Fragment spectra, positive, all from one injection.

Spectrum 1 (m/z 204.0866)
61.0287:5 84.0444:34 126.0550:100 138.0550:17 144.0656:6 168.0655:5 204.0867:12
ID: Composition C8H14NO5+; not identified further. Retention time: 583 s.
Peak assignments: m/z 204.0867 C8H14NO5+ (precursor); m/z 168.0655 C8H10NO3+; m/z 144.0656 C6H10NO3+; m/z 138.0550 C7H8NO2+; m/z 126.0550 C6H8NO2+; m/z 84.0444 C4H6NO+; m/z 61.0287 C2H5O2+

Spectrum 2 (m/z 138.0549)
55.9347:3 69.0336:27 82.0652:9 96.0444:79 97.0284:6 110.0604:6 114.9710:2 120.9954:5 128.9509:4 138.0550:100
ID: Composition C7H8NO2+; not identified further. Possibly formed in the source. Co-elutes with scan 1, which gives this ion as a fragment: possibly formed in the source. Retention time: 586 s.
Peak assignments: m/z 138.0550 C7H8NO2+ (precursor); m/z 110.0604 C6H8NO+; m/z 97.0284 C5H5O2+; m/z 96.0444 C5H6NO+; m/z 82.0652 C5H8N+; m/z 69.0336 C4H5O+

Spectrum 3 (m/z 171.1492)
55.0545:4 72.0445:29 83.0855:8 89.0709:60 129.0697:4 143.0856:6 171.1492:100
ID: Likely formula C9H18N2O ([M+H]+, ion C9H19N2O+). Retention time: 586 s.
Peak assignments: m/z 171.1492 C9H19N2O+ (precursor); m/z 89.0709 C3H9N2O+; m/z 83.0855 C6H11+; m/z 72.0445 C3H6NO+; m/z 55.0545 C4H7+
Possible structures for C9H18N2O [M+H]+ (probability): 3-Cyclohexyl-1,1-dimethylurea, CN(C)C(=O)NC1CCCCC1 0.37; other 0.63

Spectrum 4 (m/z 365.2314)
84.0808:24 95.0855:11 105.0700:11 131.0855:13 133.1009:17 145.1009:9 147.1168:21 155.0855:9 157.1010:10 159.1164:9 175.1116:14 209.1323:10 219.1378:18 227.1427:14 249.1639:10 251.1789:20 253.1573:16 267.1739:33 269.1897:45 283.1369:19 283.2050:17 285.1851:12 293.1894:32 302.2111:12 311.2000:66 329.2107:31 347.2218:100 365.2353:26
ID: Precursor ion composition C21H33O5+; no structure assigned. Retention time: 588 s.
Peak assignments: m/z 365.2353 C21H33O5+ (precursor); m/z 347.2218 C21H31O4+; m/z 329.2107 C21H29O3+; m/z 311.2000 C21H27O2+; m/z 293.1894 C21H25O+; m/z 285.1851 C19H25O2+; m/z 283.2050 C20H27O+; m/z 269.1897 C19H25O+; m/z 267.1739 C19H23O+; m/z 251.1789 C19H23+; m/z 249.1639 C19H21+; m/z 219.1378 C14H19O2+; m/z 175.1116 C12H15O+; m/z 159.1164 C12H15+; m/z 157.1010 C12H13+; m/z 155.0855 C12H11+; m/z 147.1168 C11H15+; m/z 145.1009 C11H13+; m/z 133.1009 C10H13+; m/z 131.0855 C10H11+; m/z 105.0700 C8H9+; m/z 95.0855 C7H11+

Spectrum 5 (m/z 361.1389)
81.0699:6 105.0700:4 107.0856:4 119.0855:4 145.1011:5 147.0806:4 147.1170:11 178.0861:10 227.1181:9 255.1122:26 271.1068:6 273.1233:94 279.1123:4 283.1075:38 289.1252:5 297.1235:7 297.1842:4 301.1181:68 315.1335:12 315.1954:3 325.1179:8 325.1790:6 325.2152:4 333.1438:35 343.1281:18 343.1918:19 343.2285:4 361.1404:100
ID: Composition C18H21N2O6+; not identified further. Retention time: 589 s.
Peak assignments: m/z 361.1404 C18H21N2O6+ (precursor); m/z 343.1281 C18H19N2O5+; m/z 333.1438 C17H21N2O5+; m/z 325.1179 C18H17N2O4+; m/z 315.1335 C17H19N2O4+; m/z 301.1181 C16H17N2O4+; m/z 297.1235 C17H17N2O3+; m/z 283.1075 C16H15N2O3+; m/z 279.1123 C17H15N2O2+; m/z 273.1233 C15H17N2O3+; m/z 271.1068 C15H15N2O3+; m/z 255.1122 C15H15N2O2+; m/z 227.1181 C14H15N2O+; m/z 178.0861 C10H12NO2+; m/z 147.1170 C11H15+; m/z 145.1011 C11H13+; m/z 107.0856 C8H11+; m/z 105.0700 C8H9+; m/z 81.0699 C6H9+

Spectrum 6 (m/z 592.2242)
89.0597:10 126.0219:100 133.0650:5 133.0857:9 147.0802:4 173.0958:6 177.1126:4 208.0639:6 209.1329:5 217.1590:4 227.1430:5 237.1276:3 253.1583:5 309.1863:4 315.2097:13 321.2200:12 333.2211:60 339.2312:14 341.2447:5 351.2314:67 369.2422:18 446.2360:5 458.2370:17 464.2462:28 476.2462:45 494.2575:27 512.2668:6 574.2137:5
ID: Composition C26H42NO10S2+; not identified further. Retention time: 589 s.
Peak assignments: m/z 574.2137 C26H40NO9S2+; m/z 512.2668 C26H42NO7S+; m/z 494.2575 C26H40NO6S+; m/z 464.2462 C25H38NO5S+; m/z 458.2370 C22H36NO9+; m/z 446.2360 C25H36NO4S+; m/z 369.2422 C24H33O3+; m/z 351.2314 C24H31O2+; m/z 339.2312 C23H31O2+; m/z 333.2211 C24H29O+; m/z 321.2200 C23H29O+; m/z 315.2097 C24H27+; m/z 253.1583 C18H21O+; m/z 227.1430 C16H19O+; m/z 217.1590 C15H21O+; m/z 209.1329 C16H17+; m/z 208.0639 C7H14NO4S+; m/z 173.0958 C12H13O+; m/z 147.0802 C10H11O+; m/z 133.0857 C6H13O3+; m/z 133.0650 C9H9O+; m/z 126.0219 C2H8NO3S+; m/z 89.0597 C4H9O2+

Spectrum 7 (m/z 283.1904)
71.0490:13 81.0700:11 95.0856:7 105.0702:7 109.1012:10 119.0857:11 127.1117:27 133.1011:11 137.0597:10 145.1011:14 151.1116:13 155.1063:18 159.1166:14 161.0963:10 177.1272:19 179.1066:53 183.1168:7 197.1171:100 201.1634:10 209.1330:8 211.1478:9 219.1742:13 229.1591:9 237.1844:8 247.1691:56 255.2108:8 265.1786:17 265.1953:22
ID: Composition C16H27O4+; not identified further. Retention time: 590 s.
Peak assignments: m/z 247.1691 C16H23O2+; m/z 237.1844 C15H25O2+; m/z 229.1591 C16H21O+; m/z 219.1742 C15H23O+; m/z 211.1478 C16H19+; m/z 201.1634 C15H21+; m/z 197.1171 C11H17O3+; m/z 183.1168 C14H15+; m/z 179.1066 C11H15O2+; m/z 177.1272 C12H17O+; m/z 155.1063 C9H15O2+; m/z 151.1116 C10H15O+; m/z 145.1011 C11H13+; m/z 137.0597 C8H9O2+; m/z 133.1011 C10H13+; m/z 127.1117 C8H15O+; m/z 119.0857 C9H11+; m/z 109.1012 C8H13+; m/z 105.0702 C8H9+; m/z 95.0856 C7H11+; m/z 81.0700 C6H9+; m/z 71.0490 C4H7O+

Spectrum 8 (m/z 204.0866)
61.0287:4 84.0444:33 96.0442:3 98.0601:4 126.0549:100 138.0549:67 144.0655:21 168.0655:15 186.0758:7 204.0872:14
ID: Composition C8H14NO5+; not identified further. Class: Organooxygen compounds. Retention time: 591 s.
Peak assignments: m/z 204.0872 C8H14NO5+ (precursor); m/z 186.0758 C8H12NO4+; m/z 168.0655 C8H10NO3+; m/z 144.0655 C6H10NO3+; m/z 138.0549 C7H8NO2+; m/z 126.0549 C6H8NO2+; m/z 98.0601 C5H8NO+; m/z 84.0444 C4H6NO+

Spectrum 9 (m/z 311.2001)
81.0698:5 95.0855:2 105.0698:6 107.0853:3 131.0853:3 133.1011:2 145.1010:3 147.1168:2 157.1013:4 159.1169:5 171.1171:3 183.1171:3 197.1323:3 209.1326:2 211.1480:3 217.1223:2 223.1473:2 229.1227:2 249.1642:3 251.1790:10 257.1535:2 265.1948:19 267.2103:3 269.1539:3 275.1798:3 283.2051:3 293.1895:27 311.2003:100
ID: Composition C21H27O2+; not identified further. Co-elutes with scan 4, which gives this ion as a fragment: possibly formed in the source. Retention time: 592 s.
Peak assignments: m/z 311.2003 C21H27O2+ (precursor); m/z 293.1895 C21H25O+; m/z 283.2051 C20H27O+; m/z 275.1798 C21H23+; m/z 269.1539 C18H21O2+; m/z 267.2103 C20H27+; m/z 265.1948 C20H25+; m/z 257.1535 C17H21O2+; m/z 251.1790 C19H23+; m/z 249.1642 C19H21+; m/z 229.1227 C15H17O2+; m/z 223.1473 C17H19+; m/z 217.1223 C14H17O2+; m/z 211.1480 C16H19+; m/z 209.1326 C16H17+; m/z 197.1323 C15H17+; m/z 183.1171 C14H15+; m/z 171.1171 C13H15+; m/z 159.1169 C12H15+; m/z 157.1013 C12H13+; m/z 147.1168 C11H15+; m/z 145.1010 C11H13+; m/z 133.1011 C10H13+; m/z 131.0853 C10H11+; m/z 107.0853 C8H11+; m/z 105.0698 C8H9+; m/z 95.0855 C7H11+; m/z 81.0698 C6H9+

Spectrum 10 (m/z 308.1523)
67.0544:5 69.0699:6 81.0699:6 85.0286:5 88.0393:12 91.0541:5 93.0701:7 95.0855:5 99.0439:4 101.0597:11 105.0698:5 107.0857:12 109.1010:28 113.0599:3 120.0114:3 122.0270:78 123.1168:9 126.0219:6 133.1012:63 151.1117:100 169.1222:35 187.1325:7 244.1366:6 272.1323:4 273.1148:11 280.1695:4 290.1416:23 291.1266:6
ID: Likely formula C13H25NO5S ([M+H]+, ion C13H26NO5S+). Retention time: 592 s.
Peak assignments: m/z 291.1266 C13H23O5S+; m/z 290.1416 C13H24NO4S+; m/z 273.1148 C13H21O4S+; m/z 244.1366 C12H22NO2S+; m/z 187.1325 C10H19O3+; m/z 169.1222 C10H17O2+; m/z 151.1117 C10H15O+; m/z 133.1012 C10H13+; m/z 126.0219 C2H8NO3S+; m/z 123.1168 C9H15+; m/z 122.0270 C3H8NO2S+; m/z 109.1010 C8H13+; m/z 107.0857 C8H11+; m/z 105.0698 C8H9+; m/z 101.0597 C5H9O2+; m/z 95.0855 C7H11+; m/z 93.0701 C7H9+; m/z 91.0541 C7H7+; m/z 88.0393 C3H6NO2+; m/z 85.0286 C4H5O2+; m/z 81.0699 C6H9+; m/z 69.0699 C5H9+; m/z 67.0544 C5H7+
Possible structures for C13H25NO5S [M+H]+ (probability): NC(CSC(CCCCCCCO)CC(=O)O)C(=O)O (in silico) 0.10; other 0.90

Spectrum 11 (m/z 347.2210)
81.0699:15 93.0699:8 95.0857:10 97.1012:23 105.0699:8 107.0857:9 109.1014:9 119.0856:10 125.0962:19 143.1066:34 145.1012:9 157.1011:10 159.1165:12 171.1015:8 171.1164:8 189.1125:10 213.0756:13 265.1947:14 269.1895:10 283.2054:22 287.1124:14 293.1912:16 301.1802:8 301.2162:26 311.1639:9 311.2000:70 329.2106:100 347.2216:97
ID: Composition C21H31O4+; not identified further. Retention time: 593 s.
Peak assignments: m/z 347.2216 C21H31O4+ (precursor); m/z 329.2106 C21H29O3+; m/z 311.2000 C21H27O2+; m/z 301.2162 C20H29O2+; m/z 301.1802 C19H25O3+; m/z 283.2054 C20H27O+; m/z 269.1895 C19H25O+; m/z 265.1947 C20H25+; m/z 189.1125 C9H17O4+; m/z 171.1164 C13H15+; m/z 171.1015 C9H15O3+; m/z 159.1165 C12H15+; m/z 157.1011 C12H13+; m/z 145.1012 C11H13+; m/z 143.1066 C8H15O2+; m/z 125.0962 C8H13O+; m/z 119.0856 C9H11+; m/z 109.1014 C8H13+; m/z 107.0857 C8H11+; m/z 105.0699 C8H9+; m/z 97.1012 C7H13+; m/z 95.0857 C7H11+; m/z 93.0699 C7H9+; m/z 81.0699 C6H9+

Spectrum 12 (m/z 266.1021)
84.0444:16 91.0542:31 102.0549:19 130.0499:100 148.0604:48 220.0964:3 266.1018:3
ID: Neutral formula C13H15NO5 ([M+H]+); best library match N-Phenylacetylglutamic acid, SMILES O=C(O)CCC(NC(=O)Cc1ccccc1)C(=O)O. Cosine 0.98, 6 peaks. Retention time: 594 s.
Peak assignments: m/z 266.1018 C13H16NO5+ (precursor); m/z 220.0964 C12H14NO3+; m/z 148.0604 C5H10NO4+ (piece *NC(CCC(=O)O)C(=O)O); m/z 130.0499 C5H8NO3+; m/z 102.0549 C4H8NO2+; m/z 91.0542 C7H7+ benzyl/tropylium; m/z 84.0444 C4H6NO+

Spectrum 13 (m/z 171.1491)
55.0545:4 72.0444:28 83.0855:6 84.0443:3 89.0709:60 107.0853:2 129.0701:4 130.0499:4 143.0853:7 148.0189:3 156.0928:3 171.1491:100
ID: Likely formula C9H18N2O ([M+H]+, ion C9H19N2O+). Retention time: 594 s.
Peak assignments: m/z 171.1491 C9H19N2O+ (precursor); m/z 89.0709 C3H9N2O+; m/z 84.0443 C4H6NO+; m/z 83.0855 C6H11+; m/z 72.0444 C3H6NO+; m/z 55.0545 C4H7+
Possible structures for C9H18N2O [M+H]+ (probability): 3-Cyclohexyl-1,1-dimethylurea, CN(C)C(=O)NC1CCCCC1 0.37; other 0.63

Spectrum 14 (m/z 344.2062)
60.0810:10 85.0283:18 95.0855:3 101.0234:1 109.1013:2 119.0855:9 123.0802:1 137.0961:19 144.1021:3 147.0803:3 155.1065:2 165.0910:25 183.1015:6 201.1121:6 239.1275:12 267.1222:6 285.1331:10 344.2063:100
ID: acylcarnitine; CAR 10:2;O2; C17H29NO6; [M+H]+. Retention time: 595 s.
Peak assignments: m/z 344.2063 C17H30NO6+ (precursor); m/z 285.1331 C14H21O6+; m/z 267.1222 C14H19O5+; m/z 239.1275 C13H19O4+; m/z 201.1121 C10H17O4+; m/z 183.1015 C10H15O3+; m/z 165.0910 C10H13O2+; m/z 155.1065 C9H15O2+; m/z 147.0803 C10H11O+; m/z 144.1021 C7H14NO2+; m/z 137.0961 C9H13O+; m/z 119.0855 C9H11+; m/z 109.1013 C8H13+; m/z 95.0855 C7H11+; m/z 85.0283 C4H5O2+; m/z 60.0810 C3H10N+

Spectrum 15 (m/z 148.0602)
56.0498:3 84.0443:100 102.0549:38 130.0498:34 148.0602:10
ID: Neutral formula C5H9NO4 ([M+H]+); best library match glutamic acid, SMILES NC(CCC(=O)O)C(=O)O. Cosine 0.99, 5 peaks. Possibly an in-source product of scan 12. Retention time: 595 s.
Peak assignments: m/z 148.0602 C5H10NO4+ (precursor); m/z 130.0498 C5H8NO3+; m/z 102.0549 C4H8NO2+; m/z 84.0443 C4H6NO+; m/z 56.0498 C3H6N+

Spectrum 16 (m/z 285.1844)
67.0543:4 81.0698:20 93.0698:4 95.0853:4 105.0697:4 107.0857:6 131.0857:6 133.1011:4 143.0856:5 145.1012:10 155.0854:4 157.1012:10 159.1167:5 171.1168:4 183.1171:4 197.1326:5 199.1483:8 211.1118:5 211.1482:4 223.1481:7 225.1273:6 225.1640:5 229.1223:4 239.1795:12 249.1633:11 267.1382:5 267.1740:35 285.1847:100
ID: Composition C19H25O2+; not identified further. Retention time: 597 s.
Peak assignments: m/z 285.1847 C19H25O2+ (precursor); m/z 267.1740 C19H23O+; m/z 249.1633 C19H21+; m/z 239.1795 C18H23+; m/z 229.1223 C15H17O2+; m/z 225.1640 C17H21+; m/z 225.1273 C16H17O+; m/z 223.1481 C17H19+; m/z 211.1482 C16H19+; m/z 211.1118 C15H15O+; m/z 199.1483 C15H19+; m/z 197.1326 C15H17+; m/z 183.1171 C14H15+; m/z 171.1168 C13H15+; m/z 159.1167 C12H15+; m/z 157.1012 C12H13+; m/z 155.0854 C12H11+; m/z 145.1012 C11H13+; m/z 143.0856 C11H11+; m/z 133.1011 C10H13+; m/z 131.0857 C10H11+; m/z 107.0857 C8H11+; m/z 105.0697 C8H9+; m/z 95.0853 C7H11+; m/z 93.0698 C7H9+; m/z 81.0698 C6H9+; m/z 67.0543 C5H7+

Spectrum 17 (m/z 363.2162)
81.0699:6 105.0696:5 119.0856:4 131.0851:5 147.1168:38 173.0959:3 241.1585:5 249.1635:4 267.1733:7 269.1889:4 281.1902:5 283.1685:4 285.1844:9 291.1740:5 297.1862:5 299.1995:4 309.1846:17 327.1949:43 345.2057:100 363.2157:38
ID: Likely formula C21H30O5 ([M+H]+, ion C21H31O5+). Retention time: 600 s.
Peak assignments: m/z 363.2157 C21H31O5+ (precursor); m/z 345.2057 C21H29O4+; m/z 327.1949 C21H27O3+; m/z 309.1846 C21H25O2+; m/z 291.1740 C21H23O+; m/z 285.1844 C19H25O2+; m/z 283.1685 C19H23O2+; m/z 281.1902 C20H25O+; m/z 267.1733 C19H23O+; m/z 241.1585 C17H21O+; m/z 147.1168 C11H15+; m/z 131.0851 C10H11+; m/z 119.0856 C9H11+; m/z 105.0696 C8H9+; m/z 81.0699 C6H9+
Possible structures for C21H30O5 [M+H]+ (probability): 17,21-dihydroxy-5beta-pregnane-3,11,20-trione, CC12CCC(=O)CC1CCC1C2C(=O)CC2(C)C1CCC2(O)C(=O)CO 0.28; CC1CC(=O)C=C2CCC3C(C(O)CC4(C)C3CCC4(O)C(=O)CO)C21 0.04; other 0.68

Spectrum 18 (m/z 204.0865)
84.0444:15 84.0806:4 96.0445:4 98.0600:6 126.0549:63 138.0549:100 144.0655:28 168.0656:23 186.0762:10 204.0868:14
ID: Composition C8H14NO5+; not identified further. Retention time: 600 s.
Peak assignments: m/z 204.0868 C8H14NO5+ (precursor); m/z 186.0762 C8H12NO4+; m/z 168.0656 C8H10NO3+; m/z 144.0655 C6H10NO3+; m/z 138.0549 C7H8NO2+; m/z 126.0549 C6H8NO2+; m/z 98.0600 C5H8NO+; m/z 96.0445 C5H6NO+; m/z 84.0806 C5H10N+; m/z 84.0444 C4H6NO+

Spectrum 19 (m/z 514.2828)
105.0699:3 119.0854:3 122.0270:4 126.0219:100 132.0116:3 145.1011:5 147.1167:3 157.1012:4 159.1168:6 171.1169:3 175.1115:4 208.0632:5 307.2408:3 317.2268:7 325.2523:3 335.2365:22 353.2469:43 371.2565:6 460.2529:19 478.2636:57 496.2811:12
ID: Likely formula C26H43NO7S ([M+H]+, ion C26H44NO7S+). Class: Steroids and steroid derivatives. Retention time: 601 s.
Peak assignments: m/z 478.2636 C26H40NO5S+; m/z 460.2529 C26H38NO4S+; m/z 371.2565 C24H35O3+; m/z 353.2469 C24H33O2+; m/z 335.2365 C24H31O+; m/z 317.2268 C24H29+; m/z 208.0632 C7H14NO4S+; m/z 159.1168 C12H15+; m/z 157.1012 C12H13+; m/z 145.1011 C11H13+; m/z 126.0219 C2H8NO3S+; m/z 122.0270 C3H8NO2S+
Possible structures for C26H43NO7S [M+H]+ (probability): 7-oxo-taurodeoxycholate, CC(CCC(=O)NCCS(=O)(=O)O)C1CCC2C3C(=O)CC4CC(O)CCC4(C)C3CC(O)C12C 0.07; CC(CCC(=O)NCCS(=O)(=O)O)C1CCC2C3C(=O)C(O)C4CC(O)CCC4(C)C3CCC12C (in silico) 0.06; other 0.87

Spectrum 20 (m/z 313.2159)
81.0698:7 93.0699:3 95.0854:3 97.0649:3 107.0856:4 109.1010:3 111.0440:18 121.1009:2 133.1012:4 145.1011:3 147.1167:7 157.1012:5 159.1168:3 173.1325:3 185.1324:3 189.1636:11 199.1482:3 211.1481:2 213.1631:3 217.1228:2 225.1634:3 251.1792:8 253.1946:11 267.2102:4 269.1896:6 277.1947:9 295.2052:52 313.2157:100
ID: Composition C21H29O2+; not identified further. Possibly formed in the source. Retention time: 601 s.
Peak assignments: m/z 313.2157 C21H29O2+ (precursor); m/z 295.2052 C21H27O+; m/z 277.1947 C21H25+; m/z 269.1896 C19H25O+; m/z 267.2102 C20H27+; m/z 253.1946 C19H25+; m/z 251.1792 C19H23+; m/z 225.1634 C17H21+; m/z 217.1228 C14H17O2+; m/z 213.1631 C16H21+; m/z 211.1481 C16H19+; m/z 199.1482 C15H19+; m/z 189.1636 C14H21+; m/z 185.1324 C14H17+; m/z 173.1325 C13H17+; m/z 159.1168 C12H15+; m/z 157.1012 C12H13+; m/z 147.1167 C11H15+; m/z 145.1011 C11H13+; m/z 133.1012 C10H13+; m/z 121.1009 C9H13+; m/z 111.0440 C6H7O2+; m/z 109.1010 C8H13+; m/z 107.0856 C8H11+; m/z 97.0649 C6H9O+; m/z 95.0854 C7H11+; m/z 93.0699 C7H9+; m/z 81.0698 C6H9+

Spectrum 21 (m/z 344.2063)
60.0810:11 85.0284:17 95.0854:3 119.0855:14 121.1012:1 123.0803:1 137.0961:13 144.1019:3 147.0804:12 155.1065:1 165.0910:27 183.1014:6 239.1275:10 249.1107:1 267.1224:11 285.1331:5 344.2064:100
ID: [M+H]+ of CAR 10:2;O2, C17H29NO6 (rule-based lipid annotation). Retention time: 602 s.
Peak assignments: m/z 344.2064 C17H30NO6+ (precursor); m/z 285.1331 C14H21O6+; m/z 267.1224 C14H19O5+; m/z 239.1275 C13H19O4+; m/z 183.1014 C10H15O3+; m/z 165.0910 C10H13O2+; m/z 147.0804 C10H11O+; m/z 144.1019 C7H14NO2+; m/z 137.0961 C9H13O+; m/z 119.0855 C9H11+; m/z 95.0854 C7H11+; m/z 85.0284 C4H5O2+; m/z 60.0810 C3H10N+

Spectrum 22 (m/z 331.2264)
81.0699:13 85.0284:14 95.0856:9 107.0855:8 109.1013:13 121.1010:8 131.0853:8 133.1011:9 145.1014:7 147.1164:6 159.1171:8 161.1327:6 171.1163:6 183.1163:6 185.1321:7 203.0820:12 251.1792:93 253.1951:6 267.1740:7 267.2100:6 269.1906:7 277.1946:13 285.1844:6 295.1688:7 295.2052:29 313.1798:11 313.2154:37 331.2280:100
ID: Composition C21H31O3+; not identified further. Retention time: 603 s.
Peak assignments: m/z 331.2280 C21H31O3+ (precursor); m/z 313.2154 C21H29O2+; m/z 295.2052 C21H27O+; m/z 285.1844 C19H25O2+; m/z 277.1946 C21H25+; m/z 269.1906 C19H25O+; m/z 267.2100 C20H27+; m/z 267.1740 C19H23O+; m/z 253.1951 C19H25+; m/z 251.1792 C19H23+; m/z 185.1321 C14H17+; m/z 183.1163 C14H15+; m/z 171.1163 C13H15+; m/z 161.1327 C12H17+; m/z 159.1171 C12H15+; m/z 147.1164 C11H15+; m/z 145.1014 C11H13+; m/z 133.1011 C10H13+; m/z 131.0853 C10H11+; m/z 121.1010 C9H13+; m/z 109.1013 C8H13+; m/z 107.0855 C8H11+; m/z 95.0856 C7H11+; m/z 85.0284 C4H5O2+; m/z 81.0699 C6H9+

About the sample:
Organism: Homo sapiens
Method: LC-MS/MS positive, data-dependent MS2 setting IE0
Material: meconium
Study: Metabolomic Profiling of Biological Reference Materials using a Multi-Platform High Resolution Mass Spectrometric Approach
